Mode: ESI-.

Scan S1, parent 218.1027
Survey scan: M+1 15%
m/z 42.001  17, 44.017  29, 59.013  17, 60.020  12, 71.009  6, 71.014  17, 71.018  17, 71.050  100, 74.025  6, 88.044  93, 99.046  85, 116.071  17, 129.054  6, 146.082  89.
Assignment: Neutral formula C9H17NO5 ([M-H]-); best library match pantothenic acid, SMILES CC(C)(CO)C(O)C(=O)NCCC(=O)O. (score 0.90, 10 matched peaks). RT = 4.4 min.
Fragment ions: m/z 59.013 C2H3O2- acetate or sugar cross-ring ion | m/z 71.014 C3H3O2- (loss of C6H13NO3) | m/z 71.050 C4H7O- (loss of C5H9NO4) | m/z 99.046 C5H7O2- (loss of C4H9NO3) | m/z 116.071 C5H10NO2- (loss of C4H6O3) | m/z 146.082 C6H12NO3- (loss of C3H4O2)

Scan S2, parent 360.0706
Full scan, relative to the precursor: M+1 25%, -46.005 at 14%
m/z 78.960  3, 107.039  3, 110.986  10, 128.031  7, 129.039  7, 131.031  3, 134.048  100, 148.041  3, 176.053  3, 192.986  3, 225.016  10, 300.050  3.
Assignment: Composition C11H15N5O7P-; not identified further. Class: Purine nucleotides. (p = 1.00). RT = 4.7 min

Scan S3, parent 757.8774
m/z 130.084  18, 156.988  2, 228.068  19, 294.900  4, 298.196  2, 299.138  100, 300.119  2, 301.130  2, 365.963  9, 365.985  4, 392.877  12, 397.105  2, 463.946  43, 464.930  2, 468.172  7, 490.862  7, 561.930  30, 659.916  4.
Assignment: No annotation. RT = 4.4 min

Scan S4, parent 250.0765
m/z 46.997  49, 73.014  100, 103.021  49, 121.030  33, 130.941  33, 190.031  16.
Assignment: Precursor ion composition C10H12N5OS-; no structure assigned. RT = 4.6 min.
Fragment ions: m/z 46.997 CH3S- | m/z 103.021 C4H7OS- (loss of C6H5N5)

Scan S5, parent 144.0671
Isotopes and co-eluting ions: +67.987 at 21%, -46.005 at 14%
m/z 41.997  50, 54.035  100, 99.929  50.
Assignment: Composition C6H10NO3-; not identified further. (p = 0.96). RT = 4.6 min.
Fragment ions: m/z 54.035 C3H4N- (loss of C3H6O3)

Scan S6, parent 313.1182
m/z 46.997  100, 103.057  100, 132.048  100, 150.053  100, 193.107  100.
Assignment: Not annotated. RT = 4.6 min

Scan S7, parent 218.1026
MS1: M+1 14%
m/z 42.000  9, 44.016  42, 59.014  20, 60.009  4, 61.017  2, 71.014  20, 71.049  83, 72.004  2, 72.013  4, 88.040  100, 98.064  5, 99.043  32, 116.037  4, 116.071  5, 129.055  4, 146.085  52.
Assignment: pantothenic acid, C9H17NO5, [M-H]-, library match (level 2). SMILES CC(C)(CO)C(O)C(=O)NCCC(=O)O. Class: Organic oxygen compounds > Organooxygen compounds. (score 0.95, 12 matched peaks). RT = 4.4 min.
Fragment ions: m/z 42.000 CNO- cyanate | m/z 44.016 CH2NO- (loss of C8H14O4) | m/z 59.014 C2H3O2- acetate or sugar cross-ring ion | m/z 71.014 C3H3O2- (loss of C6H13NO3) | m/z 71.049 C4H7O- (loss of C5H9NO4) | m/z 88.040 C3H6NO2- (loss of C6H10O3) | m/z 116.071 C5H10NO2- (loss of C4H6O3) | m/z 129.055 C6H9O3- (loss of C3H7NO2)

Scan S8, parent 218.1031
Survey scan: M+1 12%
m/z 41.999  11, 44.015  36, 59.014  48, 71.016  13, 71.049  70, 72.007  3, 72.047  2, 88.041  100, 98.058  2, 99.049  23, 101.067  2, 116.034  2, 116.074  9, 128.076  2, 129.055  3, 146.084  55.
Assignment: [M-H]- of pantothenic acid (C9H17NO5); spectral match. CC(C)(CO)C(O)C(=O)NCCC(=O)O. Belongs to Organooxygen compounds. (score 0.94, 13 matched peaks). RT = 4.5 min.
Fragment ions: m/z 41.999 CNO- cyanate | m/z 44.015 CH2NO- (loss of C8H14O4) | m/z 59.014 C2H3O2- acetate or sugar cross-ring ion | m/z 71.049 C4H7O- (loss of C5H9NO4) | m/z 72.047 C3H6NO- (loss of C6H10O4) | m/z 88.041 C3H6NO2- (loss of C6H10O3) | m/z 116.034 C4H6NO3- (loss of C5H10O2) | m/z 129.055 C6H9O3- (loss of C3H7NO2) | m/z 146.084 C6H12NO3- (loss of C3H4O2)

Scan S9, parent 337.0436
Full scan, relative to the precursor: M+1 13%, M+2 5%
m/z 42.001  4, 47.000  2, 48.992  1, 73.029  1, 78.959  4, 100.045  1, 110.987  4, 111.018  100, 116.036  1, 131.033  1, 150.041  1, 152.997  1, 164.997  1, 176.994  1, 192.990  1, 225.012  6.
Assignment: Composition C10H14N2O9P-; not identified further. (p = 0.91). RT = 4.6 min.
Chance of each structure for C10H15N2O9P [M-H]-: COC1C(O)C(COP(=O)(O)O)OC1n1ccc(=O)[nH]c1=O (0.12) | something else (0.88)

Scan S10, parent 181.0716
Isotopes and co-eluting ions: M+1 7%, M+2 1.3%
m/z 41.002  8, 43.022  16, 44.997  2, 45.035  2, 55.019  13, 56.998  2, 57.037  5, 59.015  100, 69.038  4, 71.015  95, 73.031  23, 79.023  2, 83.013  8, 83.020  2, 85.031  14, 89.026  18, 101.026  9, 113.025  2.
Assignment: Likely formula C6H14O6 ([M-H]-, ion C6H13O6-). (p = 0.99). RT = 4.8 min.
Fragment ions: m/z 41.002 C2HO- (loss of C4H12O5) | m/z 55.019 C3H3O- (loss of C3H10O5) | m/z 59.015 C2H3O2- (loss of C4H10O4) | m/z 71.015 C3H3O2- (loss of C3H10O4) | m/z 83.013 C4H3O2- (loss of C2H10O4) | m/z 85.031 C4H5O2- (loss of C2H8O4) | m/z 101.026 C4H5O3- (loss of C2H8O3)
Chance of each structure for C6H14O6 [M-H]-: Mannitol, OCC(O)C(O)C(O)C(O)CO (0.19) | something else (0.81)

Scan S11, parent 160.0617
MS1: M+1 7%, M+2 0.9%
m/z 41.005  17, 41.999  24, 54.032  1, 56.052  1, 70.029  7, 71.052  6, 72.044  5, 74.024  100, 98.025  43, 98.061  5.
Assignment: C6H11NO4, [M-H]-, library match (level 2). SMILES OC(=O)C(NC(C)=O)C(C)O. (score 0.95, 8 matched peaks). RT = 4.5 min.
Fragment ions: m/z 41.005 C2HO- (loss of C4H9NO3) | m/z 41.999 CNO- cyanate | m/z 56.052 C3H6N- (loss of C3H4O4) | m/z 70.029 C3H4NO- (loss of C3H6O3) | m/z 71.052 C4H7O- (loss of C2H3NO3) | m/z 72.044 C3H6NO- (loss of C3H4O3) | m/z 74.024 C2H4NO2- glycinate | m/z 98.025 C4H4NO2- (loss of C2H6O2)

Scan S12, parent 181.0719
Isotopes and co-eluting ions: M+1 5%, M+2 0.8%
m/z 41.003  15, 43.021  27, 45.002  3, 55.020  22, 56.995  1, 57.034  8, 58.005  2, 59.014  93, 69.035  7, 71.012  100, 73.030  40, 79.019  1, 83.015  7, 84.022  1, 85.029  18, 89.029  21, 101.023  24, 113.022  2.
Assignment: [M-H]- of C6H14O6. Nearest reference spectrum Mannitol, OCC(O)C(O)C(O)C(O)CO; the fit is partial, so an isomer is as likely. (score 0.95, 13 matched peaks). RT = 4.7 min.
Fragment ions: m/z 41.003 C2HO- (loss of C4H12O5) | m/z 55.020 C3H3O- (loss of C3H10O5) | m/z 57.034 C3H5O- (loss of C3H8O5) | m/z 59.014 C2H3O2- (loss of C4H10O4) | m/z 71.012 C3H3O2- (loss of C3H10O4) | m/z 73.030 C3H5O2- (loss of C3H8O4) | m/z 83.015 C4H3O2- (loss of C2H10O4) | m/z 85.029 C4H5O2- (loss of C2H8O4) | m/z 101.023 C4H5O3- (loss of C2H8O3)

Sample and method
Species: Homo sapiens
MS platform: ABI Sciex 6600 TripleTOF
Study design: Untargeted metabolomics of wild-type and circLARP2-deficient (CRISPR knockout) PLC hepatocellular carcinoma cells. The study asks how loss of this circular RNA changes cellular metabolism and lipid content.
Genotype: wild type
Material: Cultured cells
Strain: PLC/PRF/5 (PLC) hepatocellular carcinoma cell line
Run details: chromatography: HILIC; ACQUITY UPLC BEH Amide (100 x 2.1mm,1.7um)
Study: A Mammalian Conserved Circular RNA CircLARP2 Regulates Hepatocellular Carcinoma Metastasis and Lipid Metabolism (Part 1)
